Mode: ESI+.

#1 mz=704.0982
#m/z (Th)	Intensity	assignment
184.074	10000	C4H11FN3O4+
125.000	488
185.077	423
685.563	344
86.098	238
701.318	150
What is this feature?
Formula only (level 4): C21H23F2N5O20, [M+H]+. RT = 5.9 min

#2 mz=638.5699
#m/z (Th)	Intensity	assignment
603.536	10000	C39H71O4+ (loss of H2O + NH3)
638.571	2465	C39H76NO5+ precursor
339.290	1526	C21H39O3+
341.306	1270	C21H41O3+
337.274	813	C21H37O3+
621.549	363
265.258	111
Which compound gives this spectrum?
Likely formula C39H72O5 ([M+NH4]+, ion C39H76NO5+). Class: Glycerolipids. Confidence 0.96. RT = 8.2 min

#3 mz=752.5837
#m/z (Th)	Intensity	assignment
369.352	10000	C27H45+
752.583	7754	C47H78NO6+ precursor
735.556	1265	C47H75O6+ (loss of NH3)
349.201	932	C20H29O5+
717.544	860	C47H73O5+ (loss of H2O + NH3)
367.212	771	C20H31O6+
699.536	521	C47H71O4+ (loss of 2 H2O + NH3)
331.190	509	C20H27O4+
611.539	447	C41H71O3+
367.335	264
What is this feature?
Likely formula C47H74O6 ([M+NH4]+, ion C47H78NO6+). Class: Steroids and steroid derivatives. Confidence 0.96. RT = 7.1 min

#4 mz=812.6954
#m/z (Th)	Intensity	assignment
794.687	10000	C48H92NO7+ (loss of H2O)
812.694	5977	C48H94NO8+ precursor
632.632	4697	C42H82NO2+
264.269	2189	C18H34N+
614.622	1318	C42H80NO+
650.643	653	C42H84NO3+
616.638	278
282.280	271
184.074	237
602.629	190
Best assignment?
Likely formula C48H93NO8 ([M+H]+, ion C48H94NO8+). Class: Sphingolipids. Confidence 1.00. RT = 8.4 min

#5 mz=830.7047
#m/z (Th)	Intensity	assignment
668.653	10000	C42H86NO4+
650.642	4503
184.074	2586	C9H12O4+•
815.692	825
812.673	778
632.627	727
795.648	570
614.629	451
815.721	433
300.290	388
What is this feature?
Likely formula C48H95NO9 ([M+H]+, ion C48H96NO9+). Class: Sphingolipids. Confidence 0.92. RT = 8.2 min

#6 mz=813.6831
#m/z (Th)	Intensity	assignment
813.680	10000	C47H94N2O6P+ precursor
184.074	4858	C5H15NO4P+
795.673	836	C47H92N2O5P+ (loss of H2O)
811.071	583
125.000	265	C2H6O4P+
86.098	110
736.594	73
612.607	66
Which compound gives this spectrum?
sphingomyelin; SM 42:2;O2; C47H93N2O6P; [M+H]+. RT = 7.7 min

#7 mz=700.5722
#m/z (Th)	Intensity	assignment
682.558	10000
520.508	4253	C34H66NO2+
264.269	4207	C18H34N+
700.572	3882	C40H78NO8+ precursor
502.497	1199	C34H64NO+
683.481	1096
538.522	567	C34H68NO3+
282.280	433	C18H36NO+
665.518	359
504.512	334
Identity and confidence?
Fragments are those of a hexosylceramide. Mass fits HexCer 18:1;O2/16:0, C40H77NO8, as [M+H]+. RT = 6.2 min

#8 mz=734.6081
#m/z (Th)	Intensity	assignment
369.352	10000	C27H45+
184.074	9844	C5H15NO4P+
717.547	4391
383.332	2323	C27H43O+
331.190	1399
699.537	1388
716.560	1058
349.201	948
367.336	589	C27H43+
370.354	540
What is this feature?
Lipid: PC O-33:0 (C41H84NO7P, [M+H]+). RT = 7.3 min

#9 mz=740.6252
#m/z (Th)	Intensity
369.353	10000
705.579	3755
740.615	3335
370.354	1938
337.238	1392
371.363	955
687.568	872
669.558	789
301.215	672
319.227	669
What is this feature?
No annotation. RT = 7.2 min

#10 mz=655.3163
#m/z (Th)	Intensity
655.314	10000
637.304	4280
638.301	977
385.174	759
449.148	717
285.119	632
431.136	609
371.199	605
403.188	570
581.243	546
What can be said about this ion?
Not annotated. RT = 5.4 min

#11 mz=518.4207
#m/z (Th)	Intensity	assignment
367.336	10000	C27H43+
385.348	6084	C27H45O+
518.419	1914	C32H56NO4+ precursor
501.398	941	C32H53O4+ (loss of NH3)
483.378	733
159.117	627	C12H15+
213.164	472	C16H21+
247.253	337
193.201	331
325.293	322
Which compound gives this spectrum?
Likely formula C32H52O4 ([M+NH4]+, ion C32H56NO4+). Class: Steroids and steroid derivatives. Confidence 0.96. RT = 5.3 min

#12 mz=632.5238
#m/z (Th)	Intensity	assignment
597.489	10000	C39H65O4+ (loss of H2O + NH3)
632.527	8037	C39H70NO5+ precursor
615.498	6836	C39H67O5+ (loss of NH3)
337.276	3823	C21H37O3+
369.355	1752	C27H45+
335.259	1547	C21H35O3+
261.220	538
371.357	405
243.209	371
397.380	340
Which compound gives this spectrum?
[M+NH4]+ of DG 18:2_18:3, C39H66O5 (rule-based lipid annotation). Double-bond positions are not determined. RT = 7.0 min

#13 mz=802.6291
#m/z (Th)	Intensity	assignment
802.638	10000	C45H89NO8P+ precursor
184.074	1547	C5H15NO4P+
640.624	1431	C40H82NO4+
622.612	753	C40H80NO3+
185.077	127
369.356	92
186.080	73
604.604	72	C40H78NO2+
282.280	69	C18H36NO+
800.045	58
Identity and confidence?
Level 3: PC 37:1 | C45H88NO8P | [M+H]+. RT = 7.7 min

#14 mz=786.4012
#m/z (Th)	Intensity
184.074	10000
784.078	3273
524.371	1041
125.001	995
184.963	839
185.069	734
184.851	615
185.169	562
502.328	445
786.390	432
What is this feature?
No confident match or formula. RT = 6.9 min

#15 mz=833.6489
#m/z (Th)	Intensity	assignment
833.650	10000	C47H91N2NaO6P+ precursor
774.575	1997	C44H82NNaO6P+ (loss of C3H9N)
650.583	1149
580.536	197
184.074	70
579.537	64
830.990	60
746.612	56
816.581	52
Annotation?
[M+Na]+ of SM 42:3;O2, C47H91N2O6P. Confidence 0.96. RT = 7.4 min

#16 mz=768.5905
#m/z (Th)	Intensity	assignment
768.590	10000	C44H83NO7P+ precursor
184.074	2869	C5H15NO4P+
760.586	1015
369.353	379	C27H45+
766.122	152
758.570	118
761.590	94
759.574	87
125.001	61
733.544	51
What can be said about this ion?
Lipid: PC O-36:4 (C44H82NO7P, [M+H]+). RT = 6.7 min

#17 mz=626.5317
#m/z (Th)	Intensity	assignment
591.500	10000	C37H67O5+ (loss of H2O + NH3)
313.274	5547	C19H37O3+
369.354	5229
573.490	3582	C37H65O4+ (loss of 2 H2O + NH3)
335.257	2756
261.223	1289	C18H29O+
367.334	743
609.471	515
243.210	446	C18H27+
161.135	426
What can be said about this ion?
Likely formula C37H68O6 ([M+NH4]+, ion C37H72NO6+). Confidence 0.95. RT = 5.8 min

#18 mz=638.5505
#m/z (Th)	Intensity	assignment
638.548	10000	C42H72NO3+ precursor
369.352	2891	C27H45+
88.113	2394
621.311	2283
565.253	488
509.192	408
370.342	194
311.297	184
383.373	153
603.465	144
What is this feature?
Composition C42H72NO3+; not identified further. Class: Steroids and steroid derivatives. Confidence 0.97. RT = 7.6 min

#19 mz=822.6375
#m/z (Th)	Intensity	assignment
822.635	10000	C48H89NO7P+ precursor
764.604	1826
184.073	1312	C5H15NO4P+
763.600	210	C46H84O6P+ (loss of C2H5NO)
763.525	184
639.529	146
784.575	95
185.077	83
Annotation?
[M+H]+ of PC O-40:5, C48H88NO7P (rule-based lipid annotation). RT = 7.2 min

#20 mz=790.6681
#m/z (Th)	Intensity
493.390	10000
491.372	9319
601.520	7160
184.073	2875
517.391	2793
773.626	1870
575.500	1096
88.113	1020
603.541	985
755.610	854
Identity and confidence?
Not annotated. RT = 8.2 min

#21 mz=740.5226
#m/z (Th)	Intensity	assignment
599.503	10000	C39H67O4+
740.524	8511	C41H75NO8P+ precursor
723.415	3083
369.352	784	C27H45+
313.273	735	C19H37O3+
597.614	480
367.334	365
171.080	356
723.514	279
368.339	266
Identity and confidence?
phosphatidylethanolamine; PE 36:4; C41H74NO8P; [M+H]+. RT = 6.4 min

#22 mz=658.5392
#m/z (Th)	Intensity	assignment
658.537	10000	C41H72NO5+ precursor
623.500	8164
641.512	5859	C41H69O5+ (loss of NH3)
339.289	4756	C21H39O3+
337.275	3071	C21H37O3+
285.220	1188
267.212	818	C20H27+
359.260	741	C23H35O3+
287.239	627	C20H31O+
269.229	504
What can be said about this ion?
diacylglycerol; DG 38:6; C41H68O5; [M+NH4]+. Only the total of carbons and double bonds is known. RT = 7.4 min

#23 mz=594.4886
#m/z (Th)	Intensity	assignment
369.352	10000	C27H45+
577.459	1862
576.567	1538
594.482	1095
264.269	820	C18H34N+
209.118	279
161.132	245
243.209	174
175.150	169
135.118	167
Identity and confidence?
Likely formula C39H60O3 ([M+NH4]+, ion C39H64NO3+). Class: Steroids and steroid derivatives. Confidence 0.98. RT = 8.0 min.
Chance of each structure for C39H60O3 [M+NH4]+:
- 21% CC(C)CCCC(C)C1CCC2C3CC=C4CC(OC(=O)CCCCCOc5ccccc5)CCC4(C)C3CCC12C
- 19% CCCCCOc1ccc(C(=O)OC2CCC3(C)C(=CCC4C3CCC3(C)C(C(C)CCCC(C)C)CCC43)C2)cc1
- 14% CCCCCCCCC1CCC2C3CC=C4CC(OC(=O)Oc5ccc(CCCCC)cc5)CCC4(C)C3CCC12C
- 46% not listed

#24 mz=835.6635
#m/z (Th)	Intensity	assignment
835.667	10000	C47H93N2NaO6P+ precursor
776.592	2324	C44H84NNaO6P+ (loss of C3H9N)
652.600	1298
Best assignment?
[M+Na]+ of SM 42:2;O2, C47H93N2O6P. Confidence 0.99. RT = 7.8 min

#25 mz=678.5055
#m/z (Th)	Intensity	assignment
678.501	10000	C36H73NO8P+ precursor
618.177	3147
184.073	2339	C5H15NO4P+
616.169	419
383.331	309
661.448	271
643.467	214
369.359	202
617.192	157
342.213	156
Identity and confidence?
Level 3: PC 28:0 | C36H72NO8P | [M+H]+. RT = 5.3 min

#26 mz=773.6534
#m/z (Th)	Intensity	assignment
773.651	10000	C44H90N2O6P+ precursor
184.074	2810	C5H15NO4P+
755.636	104
370.356	75
743.557	69
369.352	63
What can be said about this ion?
Lipid: SM 39:1;O2 (C44H89N2O6P, [M+H]+). RT = 7.5 min

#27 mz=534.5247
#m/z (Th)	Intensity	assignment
534.524	10000	C35H68NO2+ precursor
264.270	8867	C18H34N+
282.280	1313	C18H36NO+
516.515	1305	C35H66NO+ (loss of H2O)
252.269	908	C17H34N+
504.514	391	C34H66NO+ (loss of CH2O)
270.281	198
532.817	119
Best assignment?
Composition C35H68NO2+; not identified further. Class: Sphingolipids. Confidence 1.00. RT = 7.1 min

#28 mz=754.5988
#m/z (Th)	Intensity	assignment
369.352	10000	C27H45+
754.597	4829	C47H80NO6+ precursor
719.562	3701	C47H75O5+ (loss of H2O + NH3)
737.571	1033	C47H77O6+ (loss of NH3)
351.217	931	C20H31O5+
333.206	872	C20H29O4+
701.551	614	C47H73O4+ (loss of 2 H2O + NH3)
315.196	374
370.355	331
161.132	295
What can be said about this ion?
Likely formula C47H76O6 ([M+NH4]+, ion C47H80NO6+). Class: Steroids and steroid derivatives. Confidence 1.00. RT = 7.1 min.
Chance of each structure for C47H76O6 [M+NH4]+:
- 9% CCCCCC(C=CC1C2CC(OO2)C1CC=CCCCC(=O)OC1CCC2(C)C(=CCC3C2CCC2(C)C(C(C)CCCC(C)C)CCC32)C1)OO
- 8% CCCCCC(O)C=CC1C(=O)CC(O)C1CC(=O)CCCCC(=O)OC1CCC2(C)C(=CCC3C2CCC2(C)C(C(C)CCCC(C)C)CCC32)C1 (in silico)
- 6% CCCCCC=CCC(C=CC1C2CC(OO2)C1CCCC(=O)OC1CCC2(C)C(=CCC3C2CCC2(C)C(C(C)CCCC(C)C)CCC32)C1)OO
- 4% CCCCCC=CC=CC1CC(C(CC=CCCCC(=O)OC2CCC3(C)C(=CCC4C3CCC3(C)C(C(C)CCCC(C)C)CCC43)C2)OO)OO1
- 73% not listed

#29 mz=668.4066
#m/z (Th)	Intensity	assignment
651.384	10000	C36H56N2NaO5S+ (loss of NH3)
595.310	3020
668.412	2037	C36H59N3NaO5S+ precursor
539.262	1163
159.082	941	C11H11O+
615.499	894
493.382	831
215.147	816	C12H23OS+
633.505	767
271.204	668	C17H28NaO+
Annotation?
Ion C36H59N3NaO5S+; neutral C36H59N3O5S, RDBE 9; structure open. RT = 5.5 min

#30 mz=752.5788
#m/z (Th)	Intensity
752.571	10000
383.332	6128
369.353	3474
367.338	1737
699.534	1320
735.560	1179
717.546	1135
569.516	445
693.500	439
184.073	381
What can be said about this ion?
Not annotated. RT = 6.1 min

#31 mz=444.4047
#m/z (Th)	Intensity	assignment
427.378	10000	C26H51O4+ (loss of NH3)
185.117	8066	C10H17O3+
315.253	2397	C18H35O4+
444.404	2001	C26H54NO4+ precursor
203.128	1461	C10H19O4+
139.111	1384
297.242	1267
121.104	681
427.309	336
71.087	295
Identity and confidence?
Composition C26H54NO4+; not identified further. Class: Fatty Acyls. Confidence 1.00. RT = 5.6 min

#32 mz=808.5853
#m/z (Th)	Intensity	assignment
808.583	10000	C46H83NO8P+ precursor
790.571	1885
184.073	1187	C5H15NO4P+
369.357	95
749.493	78
540.473	70
773.584	60
625.522	56
805.943	51
Which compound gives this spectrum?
Fragments are those of a phosphatidylcholine. Mass fits PC 38:5, C46H82NO8P, as [M+H]+. RT = 5.3 min

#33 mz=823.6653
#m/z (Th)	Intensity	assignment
823.665	10000	C46H93N2NaO6P+ precursor
764.593	2314	C43H84NNaO6P+ (loss of C3H9N)
640.598	1490
370.354	80
550.423	69
102.128	67
600.604	52
What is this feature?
Likely formula C46H93N2O6P ([M+Na]+, ion C46H93N2NaO6P+). Class: Sphingolipids. Confidence 0.90. RT = 8.1 min

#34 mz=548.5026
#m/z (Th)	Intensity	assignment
475.415	10000	C31H55O3+ (loss of C4H11N)
419.352	9658	C27H47O3+
548.503	5728	C35H66NO3+ precursor
149.060	5005	C9H9O2+
167.071	2764	C9H11O3+
531.477	1802	C35H63O3+ (loss of NH3)
107.050	1775	C7H7O+
163.112	854	C11H15O+
205.123	481	C13H17O2+
219.175	433	C15H23O+
Identity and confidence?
Composition C35H66NO3+; not identified further. Class: Fatty Acyls. Confidence 1.00. RT = 8.2 min

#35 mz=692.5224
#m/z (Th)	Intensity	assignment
692.522	10000	C37H75NO8P+ precursor
184.073	2084	C5H15NO4P+
339.288	806
639.493	638
369.351	558	C27H45+
657.507	356
367.341	266
384.311	233	C22H42NO4+
690.283	208
482.322	174
Best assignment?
[M+H]+ of PC 29:0, C37H74NO8P (rule-based lipid annotation). RT = 5.7 min

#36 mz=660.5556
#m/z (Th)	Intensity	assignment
625.522	10000	C41H69O4+ (loss of H2O + NH3)
660.558	7891	C41H74NO5+ precursor
339.290	7549	C21H39O3+
643.529	6279	C41H71O5+ (loss of NH3)
287.234	1812
369.350	1460
361.272	1238
203.178	774
337.273	704	C21H37O3+
269.225	692
What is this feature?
Likely formula C41H70O5 ([M+NH4]+, ion C41H74NO5+). Class: Glycerolipids. Confidence 0.98. RT = 7.7 min

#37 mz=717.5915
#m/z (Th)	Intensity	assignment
717.588	10000	C40H82N2O6P+ precursor
184.073	9736	C5H15NO4P+
699.579	1180	C40H80N2O5P+ (loss of H2O)
715.285	735
125.000	651	C2H6O4P+
86.098	288
184.962	189
516.512	109
640.503	104
Which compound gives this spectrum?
Lipid: SM 35:1;O2 (C40H81N2O6P, [M+H]+). RT = 6.2 min

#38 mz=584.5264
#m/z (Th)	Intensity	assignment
549.488	10000	C35H65O4+ (loss of H2O + NH3)
584.522	3757	C35H70NO5+ precursor
313.276	2715	C19H37O3+
339.290	2279	C21H39O3+
311.259	2012	C19H35O3+
285.243	1870	C17H33O3+
567.500	883	C35H67O5+ (loss of NH3)
369.352	261
239.243	131
237.218	124
Which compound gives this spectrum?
DG 32:1, C35H66O5, [M+NH4]+; diacylglycerol by its class-specific fragments. RT = 7.5 min

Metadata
Organism or sample type: Rattus norvegicus
This injection: treatment: caloric restriction 40%; feeding state: Fed; material: plasma; method: reversed phase LC-QTOF; genotype: low capacity runner; time: 52 weeks of diet
Data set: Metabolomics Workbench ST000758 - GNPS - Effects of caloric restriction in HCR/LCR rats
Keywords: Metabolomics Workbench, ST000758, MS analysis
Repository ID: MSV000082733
